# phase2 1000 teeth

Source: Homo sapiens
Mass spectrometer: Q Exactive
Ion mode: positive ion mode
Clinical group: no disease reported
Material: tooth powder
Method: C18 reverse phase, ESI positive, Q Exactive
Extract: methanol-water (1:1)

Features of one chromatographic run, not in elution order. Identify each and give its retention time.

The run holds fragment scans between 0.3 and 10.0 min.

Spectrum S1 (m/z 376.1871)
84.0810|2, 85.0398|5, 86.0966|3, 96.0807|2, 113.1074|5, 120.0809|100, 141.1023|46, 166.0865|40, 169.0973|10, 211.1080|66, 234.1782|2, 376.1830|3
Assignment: Ion C19H26N3O5+, likely [M+H]+ of C19H25N3O5; structure open. Likely class: Carboxylic acids and derivatives. Estimated probability 0.98. Eluted at 2.7 min.
Peaks:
376.1830 C19H26N3O5+ (precursor)
211.1080 C10H15N2O3+ loss of C9H11NO2
169.0973 C8H13N2O2+
166.0865 C9H12NO2+
141.1023 C7H13N2O+
120.0809 C8H10N+
113.1074 C6H13N2+
85.0398 C3H5N2O+
Candidates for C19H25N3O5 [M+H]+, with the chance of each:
CC(C)CC1NC(=O)C(CC(=O)NC(Cc2ccccc2)C(=O)O)NC1=O (in silico), p=0.22
other, p=0.78

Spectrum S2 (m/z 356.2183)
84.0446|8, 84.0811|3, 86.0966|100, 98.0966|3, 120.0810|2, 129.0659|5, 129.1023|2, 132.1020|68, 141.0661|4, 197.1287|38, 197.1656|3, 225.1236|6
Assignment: Composition C17H30N3O5+; not identified further. Estimated probability 1.00. Eluted at 2.6 min.
Peaks:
225.1236 C11H17N2O3+ loss of C6H13NO2
197.1287 C10H17N2O2+ loss of C7H13NO3
132.1020 C6H14NO2+
129.0659 C5H9N2O2+
86.0966 C5H12N+
84.0446 C4H6NO+

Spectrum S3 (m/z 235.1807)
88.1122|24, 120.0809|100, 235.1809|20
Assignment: Ion C14H23N2O+, likely [M+H]+ of C14H22N2O; structure open. Likely class: Carboxylic acids and derivatives. Estimated probability 0.99. Eluted at 2.6 min.
Peaks:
235.1809 C14H23N2O+ (precursor)
120.0809 C8H10N+ loss of C6H13NO
88.1122 C5H14N+ loss of C9H9NO

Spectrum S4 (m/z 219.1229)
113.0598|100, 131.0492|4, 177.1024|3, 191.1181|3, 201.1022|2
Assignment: Ion C10H19O5+, likely [M+H]+ of C10H18O5; structure open. Estimated probability 0.95. Eluted at 2.3 min.
Peaks:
113.0598 C6H9O2+ loss of C4H10O3
Candidates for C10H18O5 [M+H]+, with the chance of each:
CC(=O)CCCC(=O)OCCOCCO (in silico), p=0.07
2-[2-(2-hydroxyethoxy)ethoxy]ethyl 2-methylprop-2-enoate, C=C(C)C(=O)OCCOCCOCCO, p=0.07
O=C(OCCOCCOCCO)C1CC1 (in silico), p=0.07
other, p=0.79

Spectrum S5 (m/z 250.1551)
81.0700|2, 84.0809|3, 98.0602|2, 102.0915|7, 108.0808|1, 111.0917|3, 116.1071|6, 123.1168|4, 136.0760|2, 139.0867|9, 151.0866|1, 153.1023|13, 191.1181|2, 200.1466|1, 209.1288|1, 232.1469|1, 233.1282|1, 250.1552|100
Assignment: Ion C13H20N3O2+, likely [M+H]+ of C13H19N3O2; structure open. Estimated probability 0.93. Eluted at 2.0 min.
Peaks:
250.1552 C13H20N3O2+ (precursor)
233.1282 C13H17N2O2+ loss of NH3
209.1288 C11H17N2O2+ loss of C2H3N
191.1181 C11H15N2O+ loss of C2H5NO
153.1023 C8H13N2O+ loss of C5H7NO
151.0866 C8H11N2O+ loss of C5H9NO
139.0867 C7H11N2O+ loss of C6H9NO
136.0760 C8H10NO+ loss of C5H10N2O
123.1168 C9H15+ loss of C4H5N3O2
116.1071 C6H14NO+ loss of C7H6N2O
111.0917 C6H11N2+ loss of C7H9NO2
108.0808 C7H10N+ loss of C6H10N2O2
102.0915 C5H12NO+ loss of C8H8N2O
98.0602 C5H8NO+ loss of C8H12N2O
84.0809 C5H10N+ loss of C8H10N2O2
81.0700 C6H9+ loss of C7H11N3O2

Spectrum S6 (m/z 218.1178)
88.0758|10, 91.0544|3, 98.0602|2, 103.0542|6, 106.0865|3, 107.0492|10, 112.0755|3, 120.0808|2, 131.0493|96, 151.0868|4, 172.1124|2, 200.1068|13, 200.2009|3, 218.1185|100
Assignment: Ion C13H16NO2+, likely [M+H]+ of C13H15NO2; structure open. Estimated probability 0.73. Eluted at 2.6 min.
Peaks:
218.1185 C13H16NO2+ (precursor)
200.1068 C13H14NO+ loss of H2O
131.0493 C9H7O+ loss of C4H9NO
107.0492 C7H7O+ loss of C6H9NO
103.0542 C8H7+ loss of C5H9NO2
88.0758 C4H10NO+ loss of C9H6O
Candidates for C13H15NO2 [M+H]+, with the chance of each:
1-morpholin-4-yl-3-phenylprop-2-en-1-one, O=C(C=Cc1ccccc1)N1CCOCC1, p=0.45
other, p=0.55

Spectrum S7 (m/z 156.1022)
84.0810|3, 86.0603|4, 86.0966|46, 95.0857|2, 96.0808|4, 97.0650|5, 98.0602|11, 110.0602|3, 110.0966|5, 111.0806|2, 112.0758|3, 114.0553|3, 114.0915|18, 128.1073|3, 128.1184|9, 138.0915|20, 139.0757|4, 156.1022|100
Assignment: Ion C8H14NO2+, likely [M+H]+ of C8H13NO2; structure open. Estimated probability 0.88. Eluted at 1.0 min.
Peaks:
156.1022 C8H14NO2+ (precursor)
139.0757 C8H11O2+ loss of NH3
138.0915 C8H12NO+ loss of H2O
128.1073 C7H14NO+ loss of CO
114.0915 C6H12NO+ loss of C2H2O
114.0553 C5H8NO2+ loss of C3H6
112.0758 C6H10NO+ loss of C2H4O
111.0806 C7H11O+ loss of CH3NO
110.0966 C7H12N+ loss of CH2O2
110.0602 C6H8NO+ loss of C2H6O
98.0602 C5H8NO+ loss of C3H6O
97.0650 C6H9O+ loss of C2H5NO
96.0808 C6H10N+ loss of C2H4O2
95.0857 C7H11+ loss of CH3NO2
86.0966 C5H12N+ loss of C3H2O2
86.0603 C4H8NO+ loss of C4H6O
84.0810 C5H10N+ loss of C3H4O2

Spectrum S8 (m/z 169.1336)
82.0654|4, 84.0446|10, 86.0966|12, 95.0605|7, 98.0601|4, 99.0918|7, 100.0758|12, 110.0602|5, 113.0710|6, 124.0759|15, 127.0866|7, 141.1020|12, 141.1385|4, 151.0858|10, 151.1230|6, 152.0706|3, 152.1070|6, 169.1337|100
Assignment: Ion C9H17N2O+, likely [M+H]+ of C9H16N2O; structure open. Estimated probability 0.77. Eluted at 0.9 min.
Peaks:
169.1337 C9H17N2O+ (precursor)
152.1070 C9H14NO+ loss of NH3
151.1230 C9H15N2+ loss of H2O
141.1385 C8H17N2+ loss of CO
141.1020 C7H13N2O+ loss of C2H4
127.0866 C6H11N2O+ loss of C3H6
124.0759 C7H10NO+ loss of C2H7N
113.0710 C5H9N2O+ loss of C4H8
110.0602 C6H8NO+ loss of C3H9N
100.0758 C5H10NO+ loss of C4H7N
99.0918 C5H11N2+ loss of C4H6O
98.0601 C5H8NO+ loss of C4H9N
95.0605 C5H7N2+ loss of C4H10O
86.0966 C5H12N+ loss of C4H5NO
84.0446 C4H6NO+ loss of C5H11N
82.0654 C5H8N+ loss of C4H9NO

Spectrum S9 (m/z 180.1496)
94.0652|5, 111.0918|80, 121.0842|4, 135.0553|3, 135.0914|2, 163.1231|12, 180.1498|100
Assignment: Composition C10H18N3+; not identified further. Estimated probability 0.99. Eluted at 0.7 min.
Peaks:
180.1498 C10H18N3+ (precursor)
163.1231 C10H15N2+ loss of NH3
111.0918 C6H11N2+ loss of C4H7N
94.0652 C6H8N+ loss of C4H10N2

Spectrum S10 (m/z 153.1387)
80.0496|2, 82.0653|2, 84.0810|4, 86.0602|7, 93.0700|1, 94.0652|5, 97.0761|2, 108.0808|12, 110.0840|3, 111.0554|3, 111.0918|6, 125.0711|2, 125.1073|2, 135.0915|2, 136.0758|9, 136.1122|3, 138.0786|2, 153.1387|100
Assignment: Composition C9H17N2+; not identified further. Estimated probability 1.00. Eluted at 1.5 min.
Peaks:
153.1387 C9H17N2+ (precursor)
136.1122 C9H14N+ loss of NH3
125.1073 C7H13N2+ loss of C2H4
111.0918 C6H11N2+ loss of C3H6
108.0808 C7H10N+ loss of C2H7N
97.0761 C5H9N2+ loss of C4H8
94.0652 C6H8N+ loss of C3H9N
93.0700 C7H9+ loss of C2H8N2
84.0810 C5H10N+ loss of C4H7N
82.0653 C5H8N+ loss of C4H9N
80.0496 C5H6N+ loss of C4H11N

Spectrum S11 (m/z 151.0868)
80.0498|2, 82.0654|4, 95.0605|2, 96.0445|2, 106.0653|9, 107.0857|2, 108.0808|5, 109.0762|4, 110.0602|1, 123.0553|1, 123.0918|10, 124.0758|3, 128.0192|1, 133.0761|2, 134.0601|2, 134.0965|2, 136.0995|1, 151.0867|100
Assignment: Composition C8H11N2O+; not identified further. Estimated probability 0.99. Eluted at 1.5 min.
Peaks:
151.0867 C8H11N2O+ (precursor)
134.0601 C8H8NO+ loss of NH3
133.0761 C8H9N2+ loss of H2O
124.0758 C7H10NO+ loss of HCN
123.0918 C7H11N2+ loss of CO
123.0553 C6H7N2O+ loss of C2H4
110.0602 C6H8NO+ loss of C2H3N
109.0762 C6H9N2+ loss of C2H2O
108.0808 C7H10N+ loss of HNCO
106.0653 C7H8N+ loss of CH3NO
96.0445 C5H6NO+ loss of C3H5N
95.0605 C5H7N2+ loss of C3H4O
82.0654 C5H8N+ loss of C3H3NO
80.0498 C5H6N+ loss of C3H5NO

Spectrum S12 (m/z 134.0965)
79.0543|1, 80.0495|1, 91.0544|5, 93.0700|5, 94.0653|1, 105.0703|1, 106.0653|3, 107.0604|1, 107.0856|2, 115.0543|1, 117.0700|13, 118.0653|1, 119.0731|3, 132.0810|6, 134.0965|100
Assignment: Composition C9H12N+; not identified further. Estimated probability 1.00. Eluted at 0.8 min.
Peaks:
134.0965 C9H12N+ (precursor)
118.0653 C8H8N+ loss of CH4
117.0700 C9H9+ loss of NH3
107.0856 C8H11+ loss of HCN
106.0653 C7H8N+ loss of C2H4
105.0703 C8H9+ loss of CH3N
94.0653 C6H8N+ loss of C3H4
93.0700 C7H9+ loss of C2H3N
91.0544 C7H7+ loss of C2H5N
80.0495 C5H6N+ loss of C4H6
79.0543 C6H7+ loss of C3H5N

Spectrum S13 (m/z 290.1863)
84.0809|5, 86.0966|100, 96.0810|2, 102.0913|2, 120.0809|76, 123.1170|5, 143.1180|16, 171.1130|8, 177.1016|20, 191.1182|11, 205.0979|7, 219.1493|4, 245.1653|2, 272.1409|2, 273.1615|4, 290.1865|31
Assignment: Formula C16H23N3O2 ([M+H]+), rings plus double bonds: 7. No structure assigned. Eluted at 2.6 min.
Peaks:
290.1865 C16H24N3O2+ (precursor)
273.1615 C16H21N2O2+ loss of NH3
205.0979 C11H13N2O2+ loss of C5H11N
191.1182 C11H15N2O+ loss of C5H9NO
177.1016 C10H13N2O+ loss of C6H11NO
171.1130 C8H15N2O2+ loss of C8H9N
143.1180 C7H15N2O+ loss of C9H9NO
123.1170 C9H15+ loss of C7H9N3O2
120.0809 C8H10N+ loss of C8H14N2O2
86.0966 C5H12N+
84.0809 C5H10N+

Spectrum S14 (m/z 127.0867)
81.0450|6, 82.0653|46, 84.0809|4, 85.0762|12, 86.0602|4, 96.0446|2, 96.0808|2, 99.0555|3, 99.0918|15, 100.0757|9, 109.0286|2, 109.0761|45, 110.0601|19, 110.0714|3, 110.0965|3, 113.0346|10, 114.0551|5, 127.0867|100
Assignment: Composition C6H11N2O+; not identified further. Possibly formed in the source. Estimated probability 0.99. Eluted at 0.4 min.
Peaks:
127.0867 C6H11N2O+ (precursor)
110.0601 C6H8NO+ loss of NH3
109.0761 C6H9N2+ loss of H2O
100.0757 C5H10NO+ loss of HCN
99.0918 C5H11N2+ loss of CO
99.0555 C4H7N2O+ loss of C2H4
96.0446 C5H6NO+ loss of CH5N
86.0602 C4H8NO+ loss of C2H3N
85.0762 C4H9N2+ loss of C2H2O
84.0809 C5H10N+ loss of HNCO
82.0653 C5H8N+ loss of CH3NO
81.0450 C4H5N2+ loss of C2H6O

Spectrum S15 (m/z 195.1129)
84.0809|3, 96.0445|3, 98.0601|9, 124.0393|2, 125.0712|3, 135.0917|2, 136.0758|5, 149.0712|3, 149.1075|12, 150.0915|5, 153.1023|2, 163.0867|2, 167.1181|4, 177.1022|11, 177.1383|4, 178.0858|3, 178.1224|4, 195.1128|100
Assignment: Composition C10H15N2O2+; not identified further. Estimated probability 0.99. Eluted at 0.9 min.
Peaks:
195.1128 C10H15N2O2+ (precursor)
178.0858 C10H12NO2+ loss of NH3
177.1022 C10H13N2O+ loss of H2O
167.1181 C9H15N2O+ loss of CO
163.0867 C9H11N2O+ loss of CH4O
153.1023 C8H13N2O+ loss of C2H2O
150.0915 C9H12NO+ loss of CH3NO
149.1075 C9H13N2+ loss of CH2O2
149.0712 C8H9N2O+ loss of C2H6O
136.0758 C8H10NO+ loss of C2H5NO
135.0917 C8H11N2+ loss of C2H4O2
125.0712 C6H9N2O+ loss of C4H6O
124.0393 C6H6NO2+ loss of C4H9N
98.0601 C5H8NO+ loss of C5H7NO
96.0445 C5H6NO+ loss of C5H9NO
84.0809 C5H10N+ loss of C5H5NO2

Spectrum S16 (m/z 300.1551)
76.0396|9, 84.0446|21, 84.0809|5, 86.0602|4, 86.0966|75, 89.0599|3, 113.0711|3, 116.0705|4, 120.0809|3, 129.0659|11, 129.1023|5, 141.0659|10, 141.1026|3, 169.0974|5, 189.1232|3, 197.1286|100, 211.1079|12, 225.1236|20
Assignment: Ion C13H22N3O5+, likely [M+H]+ of C13H21N3O5; structure open. Estimated probability 0.77. Eluted at 1.6 min.
Peaks:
225.1236 C11H17N2O3+ loss of C2H5NO2
211.1079 C10H15N2O3+ loss of C3H7NO2
197.1286 C10H17N2O2+ loss of C3H5NO3
169.0974 C8H13N2O2+ loss of C5H9NO3
141.0659 C6H9N2O2+ loss of C7H13NO3
129.1023 C6H13N2O+ loss of C7H9NO4
129.0659 C5H9N2O2+ loss of C8H13NO3
116.0705 C5H10NO2+ loss of C8H12N2O3
86.0966 C5H12N+
84.0809 C5H10N+
84.0446 C4H6NO+
76.0396 C2H6NO2+

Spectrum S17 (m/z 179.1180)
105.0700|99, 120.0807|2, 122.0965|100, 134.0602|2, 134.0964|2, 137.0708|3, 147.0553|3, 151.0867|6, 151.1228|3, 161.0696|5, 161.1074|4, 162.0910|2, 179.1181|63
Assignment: Composition C10H15N2O+; not identified further. Likely class: Carboxylic acids and derivatives. Estimated probability 1.00. Eluted at 1.2 min.
Peaks:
179.1181 C10H15N2O+ (precursor)
161.1074 C10H13N2+ loss of H2O
151.0867 C8H11N2O+ loss of C2H4
122.0965 C8H12N+ loss of C2H3NO
105.0700 C8H9+ loss of C2H6N2O

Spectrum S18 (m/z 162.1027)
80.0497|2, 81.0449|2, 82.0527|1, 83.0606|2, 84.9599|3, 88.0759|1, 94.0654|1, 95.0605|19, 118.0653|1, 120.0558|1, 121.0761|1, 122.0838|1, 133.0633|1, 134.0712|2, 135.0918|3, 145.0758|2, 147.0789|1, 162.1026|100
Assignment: Composition C9H12N3+; not identified further. Estimated probability 0.99. Eluted at 0.6 min.
Peaks:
162.1026 C9H12N3+ (precursor)
145.0758 C9H9N2+ loss of NH3
135.0918 C8H11N2+ loss of HCN
134.0712 C7H8N3+ loss of C2H4
121.0761 C7H9N2+ loss of C2H3N
120.0558 C6H6N3+ loss of C3H6
118.0653 C8H8N+ loss of CH4N2
95.0605 C5H7N2+ loss of C4H5N
94.0654 C6H8N+ loss of C3H4N2
83.0606 C4H7N2+ loss of C5H5N
81.0449 C4H5N2+ loss of C5H7N
80.0497 C5H6N+ loss of C4H6N2

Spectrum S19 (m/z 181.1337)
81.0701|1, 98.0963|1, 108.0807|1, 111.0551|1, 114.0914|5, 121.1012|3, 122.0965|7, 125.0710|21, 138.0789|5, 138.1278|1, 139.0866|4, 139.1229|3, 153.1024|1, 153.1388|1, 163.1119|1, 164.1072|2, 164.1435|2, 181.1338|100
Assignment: Ion C10H17N2O+, likely [M+H]+ of C10H16N2O; structure open. Estimated probability 0.79. Eluted at 2.3 min.
Peaks:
181.1338 C10H17N2O+ (precursor)
164.1072 C10H14NO+ loss of NH3
153.1388 C9H17N2+ loss of CO
153.1024 C8H13N2O+ loss of C2H4
139.1229 C8H15N2+ loss of C2H2O
139.0866 C7H11N2O+ loss of C3H6
138.1278 C9H16N+ loss of HNCO
138.0789 C7H10N2O+•
125.0710 C6H9N2O+ loss of C4H8
122.0965 C8H12N+ loss of C2H5NO
121.1012 C9H13+ loss of CH4N2O
114.0914 C6H12NO+ loss of C4H5N
111.0551 C5H7N2O+ loss of C5H10
108.0807 C7H10N+ loss of C3H7NO
98.0963 C6H12N+ loss of C4H5NO
81.0701 C6H9+ loss of C4H8N2O

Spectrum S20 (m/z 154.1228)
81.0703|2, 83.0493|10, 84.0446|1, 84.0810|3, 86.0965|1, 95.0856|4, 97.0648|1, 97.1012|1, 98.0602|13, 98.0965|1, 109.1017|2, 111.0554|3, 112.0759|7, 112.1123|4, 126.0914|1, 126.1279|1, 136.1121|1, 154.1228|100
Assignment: Composition C9H16NO+; not identified further. Estimated probability 1.00. Eluted at 2.6 min.
Peaks:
154.1228 C9H16NO+ (precursor)
136.1121 C9H14N+ loss of H2O
126.1279 C8H16N+ loss of CO
126.0914 C7H12NO+ loss of C2H4
112.1123 C7H14N+ loss of C2H2O
112.0759 C6H10NO+ loss of C3H6
109.1017 C8H13+ loss of CH3NO
98.0965 C6H12N+ loss of C3H4O
98.0602 C5H8NO+ loss of C4H8
97.1012 C7H13+ loss of C2H3NO
97.0648 C6H9O+ loss of C3H7N
95.0856 C7H11+ loss of C2H5NO
86.0965 C5H12N+ loss of C4H4O
84.0810 C5H10N+ loss of C4H6O
84.0446 C4H6NO+ loss of C5H10
83.0493 C5H7O+ loss of C4H9N
81.0703 C6H9+ loss of C3H7NO

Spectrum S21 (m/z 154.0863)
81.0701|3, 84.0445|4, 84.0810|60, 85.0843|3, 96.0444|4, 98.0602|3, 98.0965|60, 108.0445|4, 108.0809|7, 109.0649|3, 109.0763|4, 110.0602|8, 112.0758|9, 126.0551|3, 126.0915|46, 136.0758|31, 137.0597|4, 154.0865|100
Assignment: Composition C8H12NO2+; not identified further. Estimated probability 0.98. Eluted at 0.8 min.
Peaks:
154.0865 C8H12NO2+ (precursor)
137.0597 C8H9O2+ loss of NH3
136.0758 C8H10NO+ loss of H2O
126.0915 C7H12NO+ loss of CO
126.0551 C6H8NO2+ loss of C2H4
112.0758 C6H10NO+ loss of C2H2O
110.0602 C6H8NO+ loss of C2H4O
109.0649 C7H9O+ loss of CH3NO
108.0809 C7H10N+ loss of CH2O2
108.0445 C6H6NO+ loss of C2H6O
98.0965 C6H12N+ loss of C2O2
98.0602 C5H8NO+ loss of C3H4O
96.0444 C5H6NO+ loss of C3H6O
84.0810 C5H10N+ loss of C3H2O2
84.0445 C4H6NO+ loss of C4H6O
81.0701 C6H9+ loss of C2H3NO2

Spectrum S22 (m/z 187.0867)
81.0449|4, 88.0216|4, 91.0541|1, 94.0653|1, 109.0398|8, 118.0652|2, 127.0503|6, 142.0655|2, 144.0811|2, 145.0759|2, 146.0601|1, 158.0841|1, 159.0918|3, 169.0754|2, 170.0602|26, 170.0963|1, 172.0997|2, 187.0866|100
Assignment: Ion C11H11N2O+, likely [M+H]+ of C11H10N2O; structure open. Estimated probability 0.85. Eluted at 2.4 min.
Peaks:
187.0866 C11H11N2O+ (precursor)
170.0602 C11H8NO+ loss of NH3
169.0754 C11H9N2+ loss of H2O
159.0918 C10H11N2+ loss of CO
146.0601 C9H8NO+ loss of C2H3N
145.0759 C9H9N2+ loss of C2H2O
144.0811 C10H10N+ loss of HNCO
142.0655 C10H8N+ loss of CH3NO
118.0652 C8H8N+ loss of C3H3NO
109.0398 C5H5N2O+ loss of C6H6
94.0653 C6H8N+ loss of C5H3NO
91.0541 C7H7+ loss of C4H4N2O
81.0449 C4H5N2+ loss of C7H6O

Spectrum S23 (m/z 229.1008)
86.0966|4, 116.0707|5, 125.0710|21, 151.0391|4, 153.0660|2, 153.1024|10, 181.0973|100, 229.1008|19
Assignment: Ion C10H17N2O2S+, likely [M+H]+ of C10H16N2O2S; structure open. Likely class: Carboxylic acids and derivatives. Estimated probability 0.99. Eluted at 1.5 min.
Peaks:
229.1008 C10H17N2O2S+ (precursor)
181.0973 C9H13N2O2+ loss of CH4S
153.1024 C8H13N2O+ loss of C2H4OS
125.0710 C6H9N2O+ loss of C4H8OS
116.0707 C5H10NO2+ loss of C5H7NS
Candidates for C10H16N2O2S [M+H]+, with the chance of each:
cyclo(methionylpropyl), CSCCC1NC(=O)C2CCCN2C1=O, p=0.47
other, p=0.53

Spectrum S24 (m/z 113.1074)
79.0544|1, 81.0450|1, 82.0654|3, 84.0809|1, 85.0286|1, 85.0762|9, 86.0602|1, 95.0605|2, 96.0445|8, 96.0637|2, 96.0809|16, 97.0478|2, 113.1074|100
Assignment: Ion C6H13N2+, likely [M+H]+ of C6H12N2; structure open. Estimated probability 0.92. Eluted at 0.4 min.
Peaks:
113.1074 C6H13N2+ (precursor)
96.0809 C6H10N+ loss of NH3
85.0762 C4H9N2+ loss of C2H4
84.0809 C5H10N+ loss of CH3N
82.0654 C5H8N+ loss of CH5N

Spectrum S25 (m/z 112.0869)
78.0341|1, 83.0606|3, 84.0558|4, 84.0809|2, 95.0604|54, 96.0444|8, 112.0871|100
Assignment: Composition C5H10N3+; not identified further. Estimated probability 1.00. Eluted at 0.3 min.
Peaks:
112.0871 C5H10N3+ (precursor)
95.0604 C5H7N2+ loss of NH3
84.0558 C3H6N3+ loss of C2H4
83.0606 C4H7N2+ loss of CH3N

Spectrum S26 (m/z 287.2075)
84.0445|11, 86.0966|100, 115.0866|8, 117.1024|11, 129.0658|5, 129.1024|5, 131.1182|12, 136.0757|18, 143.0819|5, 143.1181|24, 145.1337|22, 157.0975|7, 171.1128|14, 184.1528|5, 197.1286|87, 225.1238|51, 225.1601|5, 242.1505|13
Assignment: Ion C13H27N4O3+; neutral C13H26N4O3, RDBE 3; structure open. Eluted at 1.2 min.
Peaks:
242.1505 C11H20N3O3+ loss of C2H7N
225.1601 C12H21N2O2+ loss of CH6N2O
197.1286 C10H17N2O2+ loss of C3H10N2O
171.1128 C8H15N2O2+ loss of C5H12N2O
157.0975 C7H13N2O2+ loss of C6H14N2O
145.1337 C7H17N2O+ loss of C6H10N2O2
143.1181 C7H15N2O+ loss of C6H12N2O2
143.0819 C6H11N2O2+ loss of C7H16N2O
136.0757 C8H10NO+ loss of C5H17N3O2
131.1182 C6H15N2O+ loss of C7H12N2O2
129.1024 C6H13N2O+ loss of C7H14N2O2
129.0658 C5H9N2O2+ loss of C8H18N2O
117.1024 C5H13N2O+ loss of C8H14N2O2
115.0866 C5H11N2O+ loss of C8H16N2O2
86.0966 C5H12N+
84.0445 C4H6NO+

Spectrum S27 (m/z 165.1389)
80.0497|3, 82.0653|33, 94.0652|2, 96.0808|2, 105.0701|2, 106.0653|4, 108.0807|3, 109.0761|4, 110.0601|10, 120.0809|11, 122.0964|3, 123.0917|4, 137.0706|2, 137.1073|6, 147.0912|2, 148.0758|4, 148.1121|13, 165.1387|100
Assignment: Ion C10H17N2+, likely [M+H]+ of C10H16N2; structure open. Estimated probability 0.77. Eluted at 1.8 min.
Peaks:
165.1387 C10H17N2+ (precursor)
148.1121 C10H14N+ loss of NH3
137.1073 C8H13N2+ loss of C2H4
123.0917 C7H11N2+ loss of C3H6
122.0964 C8H12N+ loss of C2H5N
120.0809 C8H10N+ loss of C2H7N
109.0761 C6H9N2+ loss of C4H8
108.0807 C7H10N+ loss of C3H7N
106.0653 C7H8N+ loss of C3H9N
105.0701 C8H9+ loss of C2H8N2
96.0808 C6H10N+ loss of C4H7N
94.0652 C6H8N+ loss of C4H9N
82.0653 C5H8N+ loss of C5H9N
80.0497 C5H6N+ loss of C5H11N
Candidates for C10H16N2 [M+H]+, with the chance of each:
C1=C(C2=NCCCC2)CCCN1, p=0.10
other, p=0.90

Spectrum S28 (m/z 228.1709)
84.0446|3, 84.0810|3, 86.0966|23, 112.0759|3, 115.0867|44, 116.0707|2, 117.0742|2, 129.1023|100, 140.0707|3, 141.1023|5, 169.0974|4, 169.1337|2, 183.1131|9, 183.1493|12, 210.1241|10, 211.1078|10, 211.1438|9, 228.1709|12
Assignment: Ion C11H22N3O2+, likely [M+H]+ of C11H21N3O2; structure open. Estimated probability 0.81. Eluted at 0.6 min.
Peaks:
228.1709 C11H22N3O2+ (precursor)
211.1438 C11H19N2O2+ loss of NH3
183.1493 C10H19N2O+ loss of CH3NO
183.1131 C9H15N2O2+ loss of C2H7N
169.0974 C8H13N2O2+ loss of C3H9N
141.1023 C7H13N2O+ loss of C4H9NO
129.1023 C6H13N2O+ loss of C5H9NO
115.0867 C5H11N2O+ loss of C6H11NO
86.0966 C5H12N+ loss of C6H10N2O2
